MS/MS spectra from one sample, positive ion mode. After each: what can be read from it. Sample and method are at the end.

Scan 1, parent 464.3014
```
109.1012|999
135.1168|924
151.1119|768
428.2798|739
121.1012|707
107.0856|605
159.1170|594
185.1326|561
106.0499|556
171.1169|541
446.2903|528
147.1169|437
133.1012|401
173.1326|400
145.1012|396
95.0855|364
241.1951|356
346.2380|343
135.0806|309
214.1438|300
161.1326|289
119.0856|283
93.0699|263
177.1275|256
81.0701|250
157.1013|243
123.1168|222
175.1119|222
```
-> Main product ions: 428.2798 C26H38NO4+, 151.1119 C10H15O+, 135.1168 C10H15+, 109.1012 C8H13+. The ion is C26H42NO6+. Observed at 9.5 min.

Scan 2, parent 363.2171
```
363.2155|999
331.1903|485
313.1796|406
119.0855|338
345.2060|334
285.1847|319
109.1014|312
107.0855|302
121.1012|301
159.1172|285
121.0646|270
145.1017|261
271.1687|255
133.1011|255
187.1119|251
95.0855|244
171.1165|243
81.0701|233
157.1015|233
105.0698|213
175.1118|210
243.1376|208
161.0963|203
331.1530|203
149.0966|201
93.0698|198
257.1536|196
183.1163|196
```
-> The ion is C21H31O5+. Observed at 9.7 min.
Possible structures for C21H30O5 [M+H]+ (probability): C=C1C2CCC3C(C2)(C(=O)OC2CCC(C)(C)C4C(OC)OCC243)C1O (0.06); COC1C=C(CCC2(C)C(C)CCC3(C)C(C(=O)O)=CCCC32)C(=O)O1 (0.05); ludongnin G, COC1OCC2(C)CCCC3(COC(=O)C45CC(CCC43)C(C)C5=O)C12 (0.04); not listed (0.85)

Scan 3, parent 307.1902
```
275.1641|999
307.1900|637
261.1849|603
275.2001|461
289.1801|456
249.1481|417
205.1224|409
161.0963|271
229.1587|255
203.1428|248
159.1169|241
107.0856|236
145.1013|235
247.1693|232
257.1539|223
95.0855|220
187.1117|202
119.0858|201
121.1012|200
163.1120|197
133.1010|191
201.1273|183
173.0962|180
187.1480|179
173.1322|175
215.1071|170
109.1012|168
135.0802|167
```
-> Assigned ions: 275.1641 C17H23O3+, 261.1849 C17H25O2+. The ion is C18H27O4+. Observed at 9.8 min.

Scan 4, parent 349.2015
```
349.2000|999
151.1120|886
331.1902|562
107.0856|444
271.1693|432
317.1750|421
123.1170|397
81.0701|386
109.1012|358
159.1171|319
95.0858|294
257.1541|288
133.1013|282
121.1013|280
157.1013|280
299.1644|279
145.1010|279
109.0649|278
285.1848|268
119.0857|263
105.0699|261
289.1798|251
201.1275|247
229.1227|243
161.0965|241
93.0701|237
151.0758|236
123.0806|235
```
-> Peaks explained: 331.1902 C20H27O4+, 317.1750 C19H25O4+, 271.1693 C18H23O2+, 151.1120 C10H15O+, 123.1170 C9H15+, 107.0856 C8H11+. The ion is C20H29O5+. Observed at 9.5 min.

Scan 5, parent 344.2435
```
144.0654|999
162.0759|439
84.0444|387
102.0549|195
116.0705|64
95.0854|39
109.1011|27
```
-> Assigned ions: 162.0759 C6H12NO4+, 144.0654 C6H10NO3+, 84.0444 C4H6NO+. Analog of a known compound (CCCCCCCCCCCCC(=O)NC(CCCC(=O)O)C(=O)O); mass difference -14.0157, -CH2. That gives C18H33NO5 ([M+H]+). Suggests one CH2 fewer (demethylated form or lower homolog). Observed at 10.1 min.

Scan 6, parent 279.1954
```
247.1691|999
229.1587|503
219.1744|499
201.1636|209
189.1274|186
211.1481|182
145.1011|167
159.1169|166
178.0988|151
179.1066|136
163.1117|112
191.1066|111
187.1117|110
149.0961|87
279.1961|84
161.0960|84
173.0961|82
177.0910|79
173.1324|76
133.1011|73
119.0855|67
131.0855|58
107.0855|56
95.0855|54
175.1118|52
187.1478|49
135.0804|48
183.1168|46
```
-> Fragments: 247.1691 C16H23O2+, 229.1587 C16H21O+, 219.1744 C15H23O+. The ion is C17H27O3+. Observed at 10.2 min.

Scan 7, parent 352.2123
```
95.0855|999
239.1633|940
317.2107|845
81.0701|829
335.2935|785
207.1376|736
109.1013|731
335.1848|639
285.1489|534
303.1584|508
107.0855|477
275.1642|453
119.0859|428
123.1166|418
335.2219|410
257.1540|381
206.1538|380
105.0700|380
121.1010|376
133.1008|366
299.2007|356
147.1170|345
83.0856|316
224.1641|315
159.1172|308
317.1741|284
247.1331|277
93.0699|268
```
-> Assigned ions: 239.1633 C14H23O3+, 95.0855 C7H11+, 81.0701 C6H9+. The ion is C19H30NO5+. Observed at 9.9 min.

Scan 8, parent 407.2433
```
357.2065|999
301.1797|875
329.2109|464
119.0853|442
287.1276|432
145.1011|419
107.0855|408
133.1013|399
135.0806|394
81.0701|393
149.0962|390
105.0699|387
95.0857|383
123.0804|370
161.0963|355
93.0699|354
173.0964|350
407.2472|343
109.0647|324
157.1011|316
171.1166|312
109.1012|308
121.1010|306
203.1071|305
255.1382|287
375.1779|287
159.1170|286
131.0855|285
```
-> Peaks explained: 357.2065 C22H29O4+, 301.1797 C19H25O3+. Likely formula C23H34O6 ([M+H]+, ion C23H35O6+). Observed at 9.8 min.

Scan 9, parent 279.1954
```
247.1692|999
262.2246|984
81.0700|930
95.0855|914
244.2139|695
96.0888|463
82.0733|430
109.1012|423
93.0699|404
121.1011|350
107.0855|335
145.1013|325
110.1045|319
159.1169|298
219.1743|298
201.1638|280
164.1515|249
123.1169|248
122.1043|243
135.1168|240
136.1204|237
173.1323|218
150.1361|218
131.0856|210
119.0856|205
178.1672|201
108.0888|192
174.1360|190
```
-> Main product ions: 247.1692 C16H23O2+, 109.1012 C8H13+, 95.0855 C7H11+, 81.0700 C6H9+. The ion is C17H27O3+. Observed at 10.4 min.

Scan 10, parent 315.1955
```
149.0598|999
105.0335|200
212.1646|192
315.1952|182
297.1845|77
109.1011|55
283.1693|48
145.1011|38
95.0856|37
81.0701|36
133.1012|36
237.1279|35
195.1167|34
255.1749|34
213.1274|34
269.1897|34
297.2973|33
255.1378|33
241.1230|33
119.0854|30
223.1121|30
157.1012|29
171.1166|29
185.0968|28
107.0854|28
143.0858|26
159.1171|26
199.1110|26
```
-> Fragments: 297.1845 C20H25O2+, 149.0598 C9H9O2+, 109.1011 C8H13+, 105.0335 C7H5O+. The ion is C20H27O3+. Observed at 9.9 min.

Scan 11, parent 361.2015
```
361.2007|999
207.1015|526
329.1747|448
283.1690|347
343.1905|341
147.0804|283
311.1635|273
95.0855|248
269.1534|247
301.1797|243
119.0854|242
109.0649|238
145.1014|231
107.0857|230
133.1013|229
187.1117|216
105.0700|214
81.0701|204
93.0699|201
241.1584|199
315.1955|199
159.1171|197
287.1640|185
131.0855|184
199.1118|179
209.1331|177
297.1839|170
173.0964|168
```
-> Fragment formulas: 329.1747 C20H25O4+, 207.1015 C12H15O3+. The ion is C21H29O5+. Observed at 9.5 min.

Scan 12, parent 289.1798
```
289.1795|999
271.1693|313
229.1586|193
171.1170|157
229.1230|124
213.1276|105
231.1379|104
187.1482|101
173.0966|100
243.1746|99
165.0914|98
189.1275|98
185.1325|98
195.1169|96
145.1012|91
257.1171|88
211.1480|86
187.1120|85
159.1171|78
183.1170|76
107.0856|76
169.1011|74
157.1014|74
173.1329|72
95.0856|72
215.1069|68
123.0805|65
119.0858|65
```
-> Fragment formulas: 271.1693 C18H23O2+, 229.1586 C16H21O+, 229.1230 C15H17O2+, 171.1170 C13H15+. The ion is C18H25O3+. Observed at 9.8 min.

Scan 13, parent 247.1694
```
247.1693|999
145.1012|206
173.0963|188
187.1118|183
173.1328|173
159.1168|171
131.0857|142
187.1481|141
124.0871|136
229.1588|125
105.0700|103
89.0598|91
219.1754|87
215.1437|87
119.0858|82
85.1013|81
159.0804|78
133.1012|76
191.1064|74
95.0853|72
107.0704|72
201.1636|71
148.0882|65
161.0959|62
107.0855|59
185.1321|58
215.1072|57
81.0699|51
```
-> Main product ions: 187.1118 C13H15O+, 173.1328 C13H17+, 173.0963 C12H13O+, 159.1168 C12H15+, 145.1012 C11H13+, 131.0857 C10H11+. The ion is C16H23O2+. Observed at 10.3 min.

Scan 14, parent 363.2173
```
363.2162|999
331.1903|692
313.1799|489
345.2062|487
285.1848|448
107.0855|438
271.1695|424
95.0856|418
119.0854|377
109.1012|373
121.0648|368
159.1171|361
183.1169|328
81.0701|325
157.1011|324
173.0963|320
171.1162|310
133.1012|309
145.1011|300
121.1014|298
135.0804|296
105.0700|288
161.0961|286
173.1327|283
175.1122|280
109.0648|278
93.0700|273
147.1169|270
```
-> Fragments: 345.2062 C21H29O4+, 331.1903 C20H27O4+, 313.1799 C20H25O3+, 285.1848 C19H25O2+. The ion is C21H31O5+. Observed at 9.8 min.

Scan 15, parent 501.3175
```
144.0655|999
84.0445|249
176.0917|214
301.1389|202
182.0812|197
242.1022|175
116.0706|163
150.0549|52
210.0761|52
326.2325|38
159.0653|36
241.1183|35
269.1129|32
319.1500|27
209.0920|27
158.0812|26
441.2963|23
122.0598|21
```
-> Peaks explained: 176.0917 C7H14NO4+, 144.0655 C6H10NO3+, 84.0445 C4H6NO+. Likely formula C25H44N2O8 ([M+H]+, ion C25H45N2O8+). Class: Carboxylic acids and derivatives. Observed at 10.3 min.
Possible structures for C25H44N2O8 [M+H]+ (probability): CCCCCCCCCCCC(=O)NC(CCC(=O)NC(CCC(=O)OC)C(=O)OC)C(=O)OC (in silico) (0.17); not listed (0.83)

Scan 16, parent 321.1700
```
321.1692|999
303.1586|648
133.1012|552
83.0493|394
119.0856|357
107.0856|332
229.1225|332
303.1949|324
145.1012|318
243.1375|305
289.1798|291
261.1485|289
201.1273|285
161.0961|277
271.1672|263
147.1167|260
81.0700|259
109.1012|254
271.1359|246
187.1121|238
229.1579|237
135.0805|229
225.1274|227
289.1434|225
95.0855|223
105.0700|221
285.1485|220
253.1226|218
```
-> Fragments: 303.1586 C18H23O4+, 133.1012 C10H13+. Likely formula C18H24O5 ([M+H]+, ion C18H25O5+). Observed at 9.6 min.

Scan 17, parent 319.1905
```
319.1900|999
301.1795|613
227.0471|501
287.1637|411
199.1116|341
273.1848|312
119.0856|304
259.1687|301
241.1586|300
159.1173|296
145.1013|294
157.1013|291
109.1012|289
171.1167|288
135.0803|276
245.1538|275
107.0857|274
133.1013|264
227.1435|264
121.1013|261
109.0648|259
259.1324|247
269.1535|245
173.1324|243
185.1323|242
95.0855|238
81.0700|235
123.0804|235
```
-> Peaks explained: 301.1795 C19H25O3+, 287.1637 C18H23O3+, 273.1848 C18H25O2+, 259.1687 C17H23O2+, 199.1116 C14H15O+, 119.0856 C9H11+. The ion is C19H27O4+. Observed at 9.5 min.

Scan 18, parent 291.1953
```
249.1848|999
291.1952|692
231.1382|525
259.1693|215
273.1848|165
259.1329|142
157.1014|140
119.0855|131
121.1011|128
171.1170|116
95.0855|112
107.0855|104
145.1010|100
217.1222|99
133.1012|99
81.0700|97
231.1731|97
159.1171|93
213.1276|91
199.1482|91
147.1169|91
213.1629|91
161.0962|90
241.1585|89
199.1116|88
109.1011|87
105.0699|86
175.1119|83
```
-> Peaks explained: 273.1848 C18H25O2+, 259.1693 C17H23O2+, 249.1848 C16H25O2+, 231.1382 C15H19O2+, 157.1014 C12H13+, 119.0855 C9H11+. The ion is C18H27O3+. Observed at 10.1 min.

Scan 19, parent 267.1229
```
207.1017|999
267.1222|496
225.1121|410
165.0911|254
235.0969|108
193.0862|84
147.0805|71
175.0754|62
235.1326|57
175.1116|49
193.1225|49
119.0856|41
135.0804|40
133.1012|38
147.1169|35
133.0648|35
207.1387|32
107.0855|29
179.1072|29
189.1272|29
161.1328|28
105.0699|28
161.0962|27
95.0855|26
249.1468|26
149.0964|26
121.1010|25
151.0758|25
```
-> Fragments: 225.1121 C12H17O4+, 207.1017 C12H15O3+. The ion is C14H19O5+. Observed at 9.6 min.

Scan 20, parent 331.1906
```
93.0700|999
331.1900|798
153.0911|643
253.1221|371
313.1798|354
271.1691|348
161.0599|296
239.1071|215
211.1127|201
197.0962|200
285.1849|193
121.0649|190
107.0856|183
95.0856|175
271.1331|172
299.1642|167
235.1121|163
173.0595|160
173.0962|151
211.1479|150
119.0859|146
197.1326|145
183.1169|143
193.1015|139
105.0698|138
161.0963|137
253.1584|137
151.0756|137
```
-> Fragment formulas: 253.1221 C17H17O2+, 153.0911 C9H13O2+, 93.0700 C7H9+. The ion is C20H27O4+. Observed at 9.6 min.

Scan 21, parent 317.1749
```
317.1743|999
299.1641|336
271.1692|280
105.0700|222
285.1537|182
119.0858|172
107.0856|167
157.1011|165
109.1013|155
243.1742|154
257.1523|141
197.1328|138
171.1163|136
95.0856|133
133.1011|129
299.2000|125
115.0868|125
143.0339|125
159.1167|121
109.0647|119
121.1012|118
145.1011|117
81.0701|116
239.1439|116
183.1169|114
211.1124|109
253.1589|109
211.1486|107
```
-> The ion is C19H25O4+. Observed at 9.5 min.

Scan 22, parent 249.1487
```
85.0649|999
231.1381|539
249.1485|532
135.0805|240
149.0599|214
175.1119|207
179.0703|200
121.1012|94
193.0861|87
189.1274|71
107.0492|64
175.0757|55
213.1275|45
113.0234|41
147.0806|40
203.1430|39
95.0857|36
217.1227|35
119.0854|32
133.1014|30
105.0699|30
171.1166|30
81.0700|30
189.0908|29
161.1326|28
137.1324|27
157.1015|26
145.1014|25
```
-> Fragments: 231.1381 C15H19O2+, 85.0649 C5H9O+. Likely formula C15H20O3 ([M+H]+, ion C15H21O3+). Observed at 9.8 min.

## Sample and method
Source given for the study: environmental samples
Instrument: Q Exactive
Run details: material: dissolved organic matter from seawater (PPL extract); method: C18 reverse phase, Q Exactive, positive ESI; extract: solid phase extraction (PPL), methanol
Title: Lab ETNP 2017 and 2018
MassIVE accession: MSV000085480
